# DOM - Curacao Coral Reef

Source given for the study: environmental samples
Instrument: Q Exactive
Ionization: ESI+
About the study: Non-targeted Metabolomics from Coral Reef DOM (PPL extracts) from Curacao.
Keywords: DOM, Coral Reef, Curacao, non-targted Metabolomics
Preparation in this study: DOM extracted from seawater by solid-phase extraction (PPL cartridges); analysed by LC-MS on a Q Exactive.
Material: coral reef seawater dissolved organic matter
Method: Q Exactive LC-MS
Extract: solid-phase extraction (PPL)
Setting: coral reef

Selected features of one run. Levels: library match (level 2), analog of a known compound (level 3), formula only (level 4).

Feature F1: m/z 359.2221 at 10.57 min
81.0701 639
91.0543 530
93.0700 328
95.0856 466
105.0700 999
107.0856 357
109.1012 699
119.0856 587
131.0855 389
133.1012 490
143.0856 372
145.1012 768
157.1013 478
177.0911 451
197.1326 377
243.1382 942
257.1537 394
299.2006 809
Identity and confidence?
Composition C22H31O4+; not identified further.
Assigned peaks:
299.2006 C20H27O2+
257.1537 C17H21O2+
243.1382 C16H19O2+
197.1326 C15H17+
177.0911 C11H13O2+
157.1013 C12H13+
145.1012 C11H13+
143.0856 C11H11+
133.1012 C10H13+
131.0855 C10H11+
119.0856 C9H11+
109.1012 C8H13+
107.0856 C8H11+
105.0700 C8H9+
95.0856 C7H11+
93.0700 C7H9+
91.0543 C7H7+
81.0701 C6H9+

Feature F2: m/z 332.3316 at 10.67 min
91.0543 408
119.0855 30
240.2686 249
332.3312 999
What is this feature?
[M]+ of C23H42N: Benzyl-dimethyl-tetradecylammonium, CCCCCCCCCCCCCC[N+](C)(C)Cc1ccccc1, or an isomer much like it.
Candidates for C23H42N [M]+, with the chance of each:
Benzyl-dimethyl-tetradecylammonium, CCCCCCCCCCCCCC[N+](C)(C)Cc1ccccc1, p=49%
none of these, p=51%
Assigned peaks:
332.3312 precursor
240.2686 C16H34N+
119.0855 C9H11+
91.0543 C7H7+

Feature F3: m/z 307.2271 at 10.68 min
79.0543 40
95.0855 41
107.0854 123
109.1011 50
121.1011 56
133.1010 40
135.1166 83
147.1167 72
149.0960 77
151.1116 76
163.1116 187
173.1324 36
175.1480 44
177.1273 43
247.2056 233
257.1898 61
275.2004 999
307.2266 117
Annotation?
Likely formula C19H30O3 ([M+H]+, ion C19H31O3+).
Assigned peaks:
307.2266 precursor
275.2004 C18H27O2+
257.1898 C18H25O+
247.2056 C17H27O+
177.1273 C12H17O+
175.1480 C13H19+
163.1116 C11H15O+
151.1116 C10H15O+
149.0960 C10H13O+
147.1167 C11H15+
135.1166 C10H15+
133.1010 C10H13+
121.1011 C9H13+
109.1011 C8H13+
107.0854 C8H11+
95.0855 C7H11+
79.0543 C6H7+

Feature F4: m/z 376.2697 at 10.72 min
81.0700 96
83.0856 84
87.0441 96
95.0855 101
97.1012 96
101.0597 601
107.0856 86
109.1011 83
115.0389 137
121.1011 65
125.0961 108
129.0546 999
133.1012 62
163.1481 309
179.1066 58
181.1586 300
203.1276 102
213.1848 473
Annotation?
Likely formula C19H34O6 ([M+NH4]+, ion C19H38NO6+). Likely class: Fatty Acyls.
Assigned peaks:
213.1848 C13H25O2+
203.1276 C10H19O4+
181.1586 C12H21O+
179.1066 C11H15O2+
163.1481 C12H19+
133.1012 C10H13+
129.0546 C6H9O3+
125.0961 C8H13O+
121.1011 C9H13+
115.0389 C5H7O3+
109.1011 C8H13+
107.0856 C8H11+
101.0597 C5H9O2+
97.1012 C7H13+
95.0855 C7H11+
87.0441 C4H7O2+
83.0856 C6H11+
81.0700 C6H9+

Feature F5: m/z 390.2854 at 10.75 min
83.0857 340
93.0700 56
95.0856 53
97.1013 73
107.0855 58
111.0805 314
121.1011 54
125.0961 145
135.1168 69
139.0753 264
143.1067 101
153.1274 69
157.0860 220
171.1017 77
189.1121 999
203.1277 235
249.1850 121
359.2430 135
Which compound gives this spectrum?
Composition C20H40NO6+; not identified further.
Assigned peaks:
359.2430 C19H35O6+
203.1277 C10H19O4+
189.1121 C9H17O4+
171.1017 C9H15O3+
157.0860 C8H13O3+
153.1274 C10H17O+
143.1067 C8H15O2+
139.0753 C8H11O2+
135.1168 C10H15+
125.0961 C8H13O+
121.1011 C9H13+
111.0805 C7H11O+
107.0855 C8H11+
97.1013 C7H13+
95.0856 C7H11+
93.0700 C7H9+
83.0857 C6H11+

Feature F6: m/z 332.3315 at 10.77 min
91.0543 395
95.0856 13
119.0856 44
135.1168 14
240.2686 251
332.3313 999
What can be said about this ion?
Composition C23H42N+; not identified further.
Assigned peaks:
332.3313 precursor
240.2686 C16H34N+
119.0856 C9H11+
91.0543 C7H7+

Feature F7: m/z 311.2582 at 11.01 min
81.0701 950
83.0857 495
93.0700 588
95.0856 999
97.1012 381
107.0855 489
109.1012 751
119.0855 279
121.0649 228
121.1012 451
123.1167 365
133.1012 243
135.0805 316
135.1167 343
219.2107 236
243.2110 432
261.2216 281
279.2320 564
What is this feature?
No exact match. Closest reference: FA 20:2 ([M+H]+ 309.2788), shifted by +1.9793 (+O -CH2). That gives C19H34O3 ([M+H]+). The link is tentative.
Assigned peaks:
135.1167 C10H15+
135.0805 C9H11O+
133.1012 C10H13+
123.1167 C9H15+
121.1012 C9H13+
121.0649 C8H9O+
119.0855 C9H11+
109.1012 C8H13+
107.0855 C8H11+
97.1012 C7H13+
95.0856 C7H11+
93.0700 C7H9+
83.0857 C6H11+
81.0701 C6H9+

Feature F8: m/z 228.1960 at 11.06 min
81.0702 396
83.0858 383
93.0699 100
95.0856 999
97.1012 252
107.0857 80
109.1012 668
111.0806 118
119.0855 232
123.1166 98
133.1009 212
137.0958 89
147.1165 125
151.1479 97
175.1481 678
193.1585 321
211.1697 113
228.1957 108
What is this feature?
Composition C13H26NO2+; not identified further.
Assigned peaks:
228.1957 precursor
211.1697 C13H23O2+
193.1585 C13H21O+
175.1481 C13H19+
151.1479 C11H19+
147.1165 C11H15+
133.1009 C10H13+
123.1166 C9H15+
119.0855 C9H11+
111.0806 C7H11O+
109.1012 C8H13+
107.0857 C8H11+
97.1012 C7H13+
95.0856 C7H11+
93.0699 C7H9+
83.0858 C6H11+
81.0702 C6H9+

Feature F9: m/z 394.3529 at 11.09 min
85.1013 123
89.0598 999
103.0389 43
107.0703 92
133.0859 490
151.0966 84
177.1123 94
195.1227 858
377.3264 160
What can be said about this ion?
Likely formula C21H44O5 ([M+NH4]+, ion C21H48NO5+).
Candidates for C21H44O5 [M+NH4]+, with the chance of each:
2-[2-[2-(2-tridecoxyethoxy)ethoxy]ethoxy]ethanol, CCCCCCCCCCCCCOCCOCCOCCOCCO, p=13%
2-[2-[2-(2-tridecan-7-yloxyethoxy)ethoxy]ethoxy]ethanol, CCCCCCC(CCCCCC)OCCOCCOCCOCCO, p=6%
CCCCCCCCCCCC(C)OCCOCCOCCOCCO (in silico), p=4%
none of these, p=77%
Assigned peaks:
377.3264 C21H45O5+
195.1227 C8H19O5+
151.0966 C6H15O4+
107.0703 C4H11O3+
103.0389 C4H7O3+
85.1013 C6H13+

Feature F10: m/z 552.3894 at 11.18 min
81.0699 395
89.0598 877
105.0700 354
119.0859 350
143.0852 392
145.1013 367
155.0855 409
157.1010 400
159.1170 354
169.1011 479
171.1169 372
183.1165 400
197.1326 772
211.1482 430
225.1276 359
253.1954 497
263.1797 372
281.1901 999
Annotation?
Likely formula C31H50O7 ([M+NH4]+, ion C31H54NO7+).
Assigned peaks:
281.1901 C20H25O+
263.1797 C20H23+
253.1954 C19H25+
225.1276 C16H17O+
211.1482 C16H19+
197.1326 C15H17+
183.1165 C14H15+
171.1169 C13H15+
169.1011 C13H13+
159.1170 C12H15+
157.1010 C12H13+
155.0855 C12H11+
145.1013 C11H13+
143.0852 C11H11+
119.0859 C9H11+
105.0700 C8H9+
81.0699 C6H9+

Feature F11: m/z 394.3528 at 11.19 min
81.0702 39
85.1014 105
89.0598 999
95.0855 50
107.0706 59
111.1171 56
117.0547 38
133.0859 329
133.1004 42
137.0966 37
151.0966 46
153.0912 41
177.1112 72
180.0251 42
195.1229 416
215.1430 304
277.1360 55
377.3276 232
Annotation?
Likely formula C21H44O5 ([M+NH4]+, ion C21H48NO5+).
Candidates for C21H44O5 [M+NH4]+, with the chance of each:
2-[2-[2-(2-tridecoxyethoxy)ethoxy]ethoxy]ethanol, CCCCCCCCCCCCCOCCOCCOCCOCCO, p=13%
2-[2-[2-(2-tridecan-7-yloxyethoxy)ethoxy]ethoxy]ethanol, CCCCCCC(CCCCCC)OCCOCCOCCOCCO, p=6%
CCCCCCCCCCCC(C)OCCOCCOCCOCCO (in silico), p=4%
none of these, p=77%
Assigned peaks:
377.3276 C21H45O5+
195.1229 C8H19O5+
153.0912 C9H13O2+
151.0966 C6H15O4+
133.1004 C10H13+
111.1171 C8H15+
107.0706 C4H11O3+
95.0855 C7H11+
85.1014 C6H13+

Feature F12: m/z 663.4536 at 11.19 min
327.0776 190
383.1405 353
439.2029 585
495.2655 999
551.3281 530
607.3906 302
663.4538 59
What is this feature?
[M+H]+ of Tris(2,4-di-tert-butylphenyl)phosphate (C42H63O4P); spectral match. CC(C)(C)c1ccc(OP(=O)(Oc2ccc(C(C)(C)C)cc2C(C)(C)C)Oc2ccc(C(C)(C)C)cc2C(C)(C)C)c(C(C)(C)C)c1.
Assigned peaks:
663.4538 precursor
607.3906 C38H56O4P+
551.3281 C34H48O4P+
495.2655 C30H40O4P+
439.2029 C26H32O4P+
383.1405 C22H24O4P+

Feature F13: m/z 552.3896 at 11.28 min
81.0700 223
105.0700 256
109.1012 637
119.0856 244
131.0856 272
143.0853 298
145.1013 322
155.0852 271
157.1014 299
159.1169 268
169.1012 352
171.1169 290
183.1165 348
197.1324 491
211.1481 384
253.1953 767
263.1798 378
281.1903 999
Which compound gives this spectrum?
Likely formula C31H50O7 ([M+NH4]+, ion C31H54NO7+).
Assigned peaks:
281.1903 C20H25O+
263.1798 C20H23+
253.1953 C19H25+
211.1481 C16H19+
197.1324 C15H17+
183.1165 C14H15+
171.1169 C13H15+
169.1012 C13H13+
159.1169 C12H15+
157.1014 C12H13+
155.0852 C12H11+
145.1013 C11H13+
143.0853 C11H11+
131.0856 C10H11+
119.0856 C9H11+
109.1012 C8H13+
105.0700 C8H9+
81.0700 C6H9+

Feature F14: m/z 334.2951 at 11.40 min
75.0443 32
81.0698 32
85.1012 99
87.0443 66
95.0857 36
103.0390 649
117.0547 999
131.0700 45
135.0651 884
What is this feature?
Likely formula C18H36O4 ([M+NH4]+, ion C18H40NO4+).
Candidates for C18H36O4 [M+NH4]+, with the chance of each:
methyl 2-(2-tridecoxyethoxy)acetate, CCCCCCCCCCCCCOCCOCC(=O)OC, p=42%
none of these, p=58%
Assigned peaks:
135.0651 C5H11O4+
131.0700 C6H11O3+
117.0547 C5H9O3+
103.0390 C4H7O3+
87.0443 C4H7O2+
85.1012 C6H13+

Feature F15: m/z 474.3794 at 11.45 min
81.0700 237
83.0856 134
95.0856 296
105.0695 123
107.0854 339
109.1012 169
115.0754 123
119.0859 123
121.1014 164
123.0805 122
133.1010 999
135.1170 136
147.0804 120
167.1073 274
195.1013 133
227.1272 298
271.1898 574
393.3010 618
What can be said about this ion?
Tentative composition C26H52NO6+.
Assigned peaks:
393.3010 C24H41O4+
271.1898 C15H27O4+
227.1272 C12H19O4+
195.1013 C11H15O3+
167.1073 C10H15O2+
147.0804 C10H11O+
135.1170 C10H15+
133.1010 C10H13+
123.0805 C8H11O+
121.1014 C9H13+
119.0859 C9H11+
115.0754 C6H11O2+
109.1012 C8H13+
107.0854 C8H11+
105.0695 C8H9+
95.0856 C7H11+
83.0856 C6H11+
81.0700 C6H9+

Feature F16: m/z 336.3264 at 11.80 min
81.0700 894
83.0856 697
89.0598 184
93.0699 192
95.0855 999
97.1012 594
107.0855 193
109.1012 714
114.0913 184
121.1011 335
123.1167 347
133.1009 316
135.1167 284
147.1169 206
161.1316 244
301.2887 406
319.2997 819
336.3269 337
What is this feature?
Likely formula C22H41NO ([M+H]+, ion C22H42NO+).
Assigned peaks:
336.3269 precursor
319.2997 C22H39O+
301.2887 C22H37+
161.1316 C12H17+
147.1169 C11H15+
135.1167 C10H15+
133.1009 C10H13+
123.1167 C9H15+
121.1011 C9H13+
114.0913 C6H12NO+
109.1012 C8H13+
107.0855 C8H11+
97.1012 C7H13+
95.0855 C7H11+
93.0699 C7H9+
83.0856 C6H11+
81.0700 C6H9+

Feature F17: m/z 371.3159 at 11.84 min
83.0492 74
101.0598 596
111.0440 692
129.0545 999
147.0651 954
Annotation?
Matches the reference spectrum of Di(2-ethylhexyl) adipate. Formula C22H42O4, ion [M+H]+, structure CCCCC(CC)COC(=O)CCCCC(=O)OCC(CC)CCCC. Stereochemistry is not determined.
Assigned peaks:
147.0651 C6H11O4+
129.0545 C6H9O3+
111.0440 C6H7O2+
101.0598 C5H9O2+
83.0492 C5H7O+

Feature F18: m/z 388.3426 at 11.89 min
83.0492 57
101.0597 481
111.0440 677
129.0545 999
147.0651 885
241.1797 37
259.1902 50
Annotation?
Composition C22H46NO4+; not identified further. Likely class: Fatty Acyls.
Assigned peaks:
259.1902 C14H27O4+
147.0651 C6H11O4+
129.0545 C6H9O3+
111.0440 C6H7O2+
101.0597 C5H9O2+
83.0492 C5H7O+

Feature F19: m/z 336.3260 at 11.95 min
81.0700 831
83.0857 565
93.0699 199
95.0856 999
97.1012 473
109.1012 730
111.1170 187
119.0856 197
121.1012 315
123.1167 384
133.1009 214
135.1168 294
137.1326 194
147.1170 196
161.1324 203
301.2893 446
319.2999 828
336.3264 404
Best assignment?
Composition C22H42NO+; not identified further.
Assigned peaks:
336.3264 precursor
319.2999 C22H39O+
301.2893 C22H37+
161.1324 C12H17+
147.1170 C11H15+
137.1326 C10H17+
135.1168 C10H15+
133.1009 C10H13+
123.1167 C9H15+
121.1012 C9H13+
119.0856 C9H11+
111.1170 C8H15+
109.1012 C8H13+
97.1012 C7H13+
95.0856 C7H11+
93.0699 C7H9+
83.0857 C6H11+
81.0700 C6H9+

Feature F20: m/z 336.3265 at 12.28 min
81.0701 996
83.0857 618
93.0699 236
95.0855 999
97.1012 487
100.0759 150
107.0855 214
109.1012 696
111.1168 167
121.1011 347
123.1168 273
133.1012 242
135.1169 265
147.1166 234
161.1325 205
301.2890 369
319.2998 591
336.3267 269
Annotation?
Likely formula C22H41NO ([M+H]+, ion C22H42NO+).
Assigned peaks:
336.3267 precursor
319.2998 C22H39O+
301.2890 C22H37+
161.1325 C12H17+
147.1166 C11H15+
135.1169 C10H15+
133.1012 C10H13+
123.1168 C9H15+
121.1011 C9H13+
111.1168 C8H15+
109.1012 C8H13+
107.0855 C8H11+
100.0759 C5H10NO+
97.1012 C7H13+
95.0855 C7H11+
93.0699 C7H9+
83.0857 C6H11+
81.0701 C6H9+
